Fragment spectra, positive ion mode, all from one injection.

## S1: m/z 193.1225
strong (>30%): 58.0657 81.0338 [C5H5O+] 95.0492 [C6H7O+] 133.1013 [C10H13+] 135.0441 [C8H7O2+] 193.1225 [C12H17O2+ precursor]
medium (5-30%): 79.0545 [C6H7+] 81.0700 [C6H9+] 83.0858 [C6H11+] 87.0442 [C4H7O2+] 91.0543 [C7H7+] 93.0701 [C7H9+] 105.0699 [C8H9+] 119.0857 [C9H11+] 135.1169 [C10H15+] 147.1170 [C11H15+] 157.1014 [C12H13+] 175.1115 [C12H15O+]
Call: Ion formula C12H17O2+; adduct and structure open. Retention time: 3.2 min.

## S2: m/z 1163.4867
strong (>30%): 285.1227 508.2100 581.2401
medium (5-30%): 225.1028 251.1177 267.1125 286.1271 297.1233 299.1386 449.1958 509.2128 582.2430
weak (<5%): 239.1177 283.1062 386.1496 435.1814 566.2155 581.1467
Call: Unassigned. Retention time: 3.2 min.

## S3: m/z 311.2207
strong (>30%): 67.0546 [C5H7+] 71.0859 [C5H11+] 81.0701 [C6H9+] 83.0857 [C6H11+] 93.0700 [C7H9+] 95.0856 [C7H11+] 97.1013 [C7H13+] 99.0805 [C6H11O+] 100.0216 107.0856 [C8H11+] 109.1012 [C8H13+] 116.0165 118.0322 125.0962 [C8H13O+] 133.1012 [C10H13+] 166.9564 275.2001 [C18H27O2+] 293.2104 [C18H29O3+]
Call: Ion formula C18H31O4+; adduct and structure open. Retention time: 3.2 min.

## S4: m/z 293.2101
strong (>30%): 95.0492 [C6H7O+] 95.0856 [C7H11+] 107.0856 [C8H11+] 147.1169 [C11H15+] 149.0963 [C10H13O+] 151.1119 [C10H15O+] 275.2001 [C18H27O2+] 293.2108 [C18H29O3+ precursor]
medium (5-30%): 67.0546 [C5H7+] 81.0701 [C6H9+] 93.0700 [C7H9+] 99.0805 [C6H11O+] 105.0700 [C8H9+] 109.1012 [C8H13+] 119.0856 [C9H11+] 133.1013 [C10H13+] 163.1119 [C11H15O+] 276.2034
Call: Ion formula C18H29O3+; adduct and structure open. Class: Fatty Acyls. Retention time: 3.2 min.

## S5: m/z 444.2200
strong (>30%): 149.0599 [C9H9O2+]
medium (5-30%): 59.0497 [C3H7O+] 101.0235 [C4H5O3+] 105.0336 [C7H5O+] 145.0497 [C6H9O4+] 150.0632 159.0654 [C7H11O4+] 163.0755 [C10H11O2+] 193.0860 [C11H13O3+] 351.1443 [C18H23O7+]
weak (<5%): 89.0599 [C4H9O2+] 95.0857 99.0442 107.0856 117.0910 [C6H13O2+] 125.0961 [C8H13O+] 217.1429 227.1278
Call: C21H34NO9+; most likely C21H30O9 as [M+NH4]+. No structure assigned. Class: Benzene and substituted derivatives. Retention time: 3.2 min.

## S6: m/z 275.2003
strong (>30%): 275.2001 [C18H27O2+ precursor]
medium (5-30%): 71.0858 [C5H11+] 81.0702 [C6H9+] 93.0700 [C7H9+] 95.0855 [C7H11+] 99.0807 [C6H11O+] 105.0700 [C8H9+] 107.0856 [C8H11+] 109.1011 [C8H13+] 119.0855 [C9H11+] 125.0963 [C8H13O+] 133.1012 [C10H13+] 147.1169 [C11H15+] 149.0963 [C10H13O+] 159.1172 [C12H15+] 161.0963 [C11H13O+] 179.1069 [C11H15O2+] 257.1912 [C18H25O+]
Call: Ion formula C18H27O2+; adduct and structure open. Class: Fatty Acyls. Retention time: 3.3 min.

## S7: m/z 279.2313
strong (>30%): 67.0546 [C5H7+] 81.0701 [C6H9+] 95.0856 [C7H11+] 109.1013 [C8H13+]
medium (5-30%): 69.0703 [C5H9+] 79.0545 [C6H7+] 83.0857 [C6H11+] 93.0700 [C7H9+] 107.0856 [C8H11+] 109.0651 [C7H9O+] 119.0858 [C9H11+] 121.1013 [C9H13+] 123.1169 [C9H15+] 133.1013 [C10H13+] 135.1168 [C10H15+] 147.1169 [C11H15+] 153.0912 [C9H13O2+] 279.2316 [C18H31O2+ precursor]
Call: Ion formula C18H31O2+; adduct and structure open. Class: Fatty Acyls. Retention time: 3.3 min.

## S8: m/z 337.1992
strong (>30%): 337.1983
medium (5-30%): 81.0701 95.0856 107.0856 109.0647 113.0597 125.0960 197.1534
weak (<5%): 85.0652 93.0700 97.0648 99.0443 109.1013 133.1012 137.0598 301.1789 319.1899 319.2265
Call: Unknown. Retention time: 3.3 min.

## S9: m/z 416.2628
strong (>30%): 95.0856 [C7H11+] 99.0442 [C5H7O2+] 101.0598 [C5H9O2+] 133.1012 [C10H13+] 175.1120 [C12H15O+] 193.1223 [C12H17O2+] 211.1331 [C12H19O3+]
medium (5-30%): 81.0701 [C6H9+] 83.0858 [C6H11+] 85.0649 [C5H9O+] 93.0699 [C7H9+] 97.1013 [C7H13+] 109.1012 [C8H13+] 113.0598 [C6H9O2+] 125.0961 [C8H13O+] 147.1169 [C11H15+] 189.1123 [C9H17O4+] 227.1279 [C12H19O4+]
Call: C21H38NO7+; most likely C21H34O7 as [M+NH4]+. No structure assigned. Retention time: 3.3 min.

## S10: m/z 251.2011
strong (>30%): 67.0547 [C5H7+] 71.0495 [C4H7O+] 81.0701 [C6H9+] 85.0650 [C5H9O+] 93.0700 [C7H9+] 95.0856 [C7H11+] 99.0806 [C6H11O+] 104.1071 107.0856 [C8H11+] 109.1012 [C8H13+] 119.0857 [C9H11+] 121.1013 [C9H13+] 133.1012 [C10H13+] 136.0757 147.1169 [C11H15+] 233.1538 251.2010 [C16H27O2+ precursor]
medium (5-30%): 109.0649 [C7H9O+]
Call: Ion formula C16H27O2+; adduct and structure open. Retention time: 3.3 min.

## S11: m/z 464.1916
strong (>30%): 149.0236 [C8H5O3+] 149.0599 [C9H9O2+]
medium (5-30%): 89.0598 [C4H9O2+] 105.0336 [C7H5O+] 150.0632 193.0860 [C11H13O3+]
weak (<5%): 150.0269 193.0502 194.0892 237.0757 341.1027
Call: C23H30NO9+; most likely C23H26O9 as [M+NH4]+. No structure assigned. Class: Benzene and substituted derivatives. Retention time: 3.3 min.
Chance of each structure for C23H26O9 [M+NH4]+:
  O=C(OCCOCCOC(=O)c1ccccc1C(=O)OCCOCCO)c1ccccc1 (in silico), p=0.23
  none of these, p=0.77

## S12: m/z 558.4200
strong (>30%): 59.0497 [C3H7O+] 117.0911 [C6H13O2+]
medium (5-30%): 57.0340 [C3H5O+] 175.1331 [C9H19O3+]
weak (<5%): 60.0530 71.0495 81.0701 95.0855 99.0805 107.0856 109.1013 115.0755 118.0944 125.0962 127.1118 143.1067 233.1747 447.3467
Call: Best structure, with high confidence: PPG (9), CC(O)COC(C)COC(C)COC(C)COC(C)COC(C)COC(C)COC(C)COC(C)CO (C27H56O10, [M+NH4]+). Class: Organooxygen compounds. Retention time: 3.3 min.
Chance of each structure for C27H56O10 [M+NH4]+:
  PPG (9), CC(O)COC(C)COC(C)COC(C)COC(C)COC(C)COC(C)COC(C)COC(C)CO, p=0.91
  none of these, p=0.09

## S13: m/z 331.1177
strong (>30%): 121.0284 [C7H5O2+] 149.0598 [C9H9O2+] 165.0547 [C9H9O3+]
medium (5-30%): 105.0335 [C7H5O+] 150.0631 166.0580
weak (<5%): 81.0701 95.0855 [C7H11+] 97.1013 107.0856 109.1012 113.0961 121.1012 122.0317 125.0961 143.1066 277.2154 295.2254
Call: C18H19O6+; most likely C18H18O6 as [M+H]+. No structure assigned. Class: Benzene and substituted derivatives. Retention time: 3.3 min.
Chance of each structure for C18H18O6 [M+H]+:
  O=C(OCCOCCOC(=O)c1ccc(O)cc1)c1ccccc1 (in silico), p=0.15
  O=C(OCCOCCOC(=O)c1ccccc1O)c1ccccc1 (in silico), p=0.03
  none of these, p=0.82

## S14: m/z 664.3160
strong (>30%): 95.0493 [C6H7O+] 169.1014 [C13H13+] 185.1327 [C14H17+] 227.1441 [C16H19O+] 287.1640 [C18H23O3+]
medium (5-30%): 79.0545 [C6H7+] 83.0494 [C5H7O+] 91.0544 [C7H7+] 117.0701 [C9H9+] 129.0700 [C10H9+] 131.0856 [C10H11+] 141.0699 [C11H9+] 143.0858 [C11H11+] 147.0807 [C10H11O+] 157.1014 [C12H13+] 183.1171 [C14H15+] 209.1330 [C16H17+] 228.1474
Call: C30H50NO15+; most likely C30H46O15 as [M+NH4]+. No structure assigned. Retention time: 3.4 min.

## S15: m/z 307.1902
strong (>30%): 163.0756 [C10H11O2+] 205.1226 [C13H17O2+] 289.1798 [C18H25O3+]
medium (5-30%): 67.0547 [C5H7+] 93.0700 [C7H9+] 95.0857 [C7H11+] 97.0649 [C6H9O+] 107.0856 [C8H11+] 109.1014 [C8H13+] 125.0963 [C8H13O+] 135.0806 [C9H11O+] 163.1120 [C11H15O+] 171.1020 [C9H15O3+] 191.1069 [C12H15O2+] 206.1260 261.1848 [C17H25O2+] 290.1832 307.1887 [C18H27O4+ precursor]
Call: Ion formula C18H27O4+; adduct and structure open. Retention time: 3.4 min.

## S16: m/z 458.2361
strong (>30%): 149.0600 [C9H9O2+] 163.0756 [C10H11O2+]
medium (5-30%): 59.0497 [C3H7O+] 89.0599 [C4H9O2+] 105.0336 [C7H5O+] 115.0391 [C5H7O3+] 117.0912 [C6H13O2+] 125.0962 [C8H13O+] 150.0634 159.0655 [C7H11O4+] 173.0812 [C8H13O4+] 193.0861 [C11H13O3+] 227.1281 [C12H19O4+]
weak (<5%): 81.0701 [C6H9+] 95.0856 [C7H11+] 127.0756 [C7H11O2+] 133.1012 307.1173
Call: C22H36NO9+; most likely C22H32O9 as [M+NH4]+. No structure assigned. Class: Benzene and substituted derivatives. Retention time: 3.4 min.

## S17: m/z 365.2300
strong (>30%): 57.0705 [C4H9+] 67.0547 [C5H7+] 69.0703 [C5H9+] 81.0701 [C6H9+] 83.0858 [C6H11+] 85.0650 [C5H9O+] 89.0599 95.0857 [C7H11+] 97.1013 [C7H13+] 109.1014 [C8H13+] 111.1170 [C8H15+] 133.0861 137.0962 [C9H13O+] 151.0968 [C6H15O4+] 165.0912 [C10H13O2+] 207.1381 [C13H19O2+] 291.1951 [C18H27O3+] 365.2323 [C21H33O5+ precursor]
Call: Ion formula C21H33O5+; adduct and structure open. Retention time: 3.5 min.

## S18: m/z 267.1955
strong (>30%): 81.0702 [C6H9+] 95.0857 [C7H11+] 123.0806 [C8H11O+] 249.1852 [C16H25O2+] 267.1954 [C16H27O3+ precursor]
medium (5-30%): 55.0548 [C4H7+] 57.0704 [C4H9+] 67.0547 [C5H7+] 69.0703 [C5H9+] 71.0496 [C4H7O+] 73.0288 85.0650 [C5H9O+] 93.0700 [C7H9+] 107.0858 [C8H11+] 109.0650 [C7H9O+] 109.1013 [C8H13+] 121.1014 [C9H13+] 250.1882
Call: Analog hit: FA 18:3;O2 | [M+H-H2O]+ | delta -26.0157 | -C2H2. (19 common, 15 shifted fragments) Ion formula C16H27O3+. The link is tentative. Retention time: 3.5 min.

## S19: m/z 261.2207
strong (>30%): 163.1120 [C11H15O+] 261.2213 [C18H29O+ precursor]
medium (5-30%): 67.0547 [C5H7+] 69.0703 [C5H9+] 81.0702 [C6H9+] 93.0701 [C7H9+] 95.0856 [C7H11+] 107.0856 [C8H11+] 109.1013 [C8H13+] 121.1014 [C9H13+] 133.1013 [C10H13+] 135.1169 [C10H15+] 145.1015 [C11H13+] 147.1171 [C11H15+] 149.1329 [C11H17+] 161.1328 [C12H17+] 175.1486 [C13H19+] 243.2112 [C18H27+]
Call: Ion formula C18H29O+; adduct and structure open. Class: Fatty Acyls. Retention time: 3.5 min.

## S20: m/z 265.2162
strong (>30%): 67.0547 [C5H7+] 81.0702 [C6H9+] 95.0857 [C7H11+] 109.1014 [C8H13+] 123.1170 [C9H15+] 265.2164 [C17H29O2+ precursor]
medium (5-30%): 69.0703 [C5H9+] 71.0860 [C5H11+] 89.0235 93.0701 [C7H9+] 107.0857 [C8H11+] 121.1014 [C9H13+] 133.1015 [C10H13+] 135.0807 [C9H11O+] 135.1170 [C10H15+] 137.1325 [C10H17+] 149.1328 [C11H17+] 173.1326
Call: Ion formula C17H29O2+; adduct and structure open. Retention time: 3.5 min.

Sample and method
Sample origin: Homo sapiens
Instrument: Q Exactive
Study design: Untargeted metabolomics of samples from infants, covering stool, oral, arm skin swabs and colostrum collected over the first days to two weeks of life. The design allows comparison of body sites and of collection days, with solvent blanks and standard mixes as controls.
Sample: material: feces; method: C18 reverse phase, positive ESI, Q Exactive; extract: ethanol-water (9:1)
Tags: SEED, untargeted metabolomics, fecal
Repository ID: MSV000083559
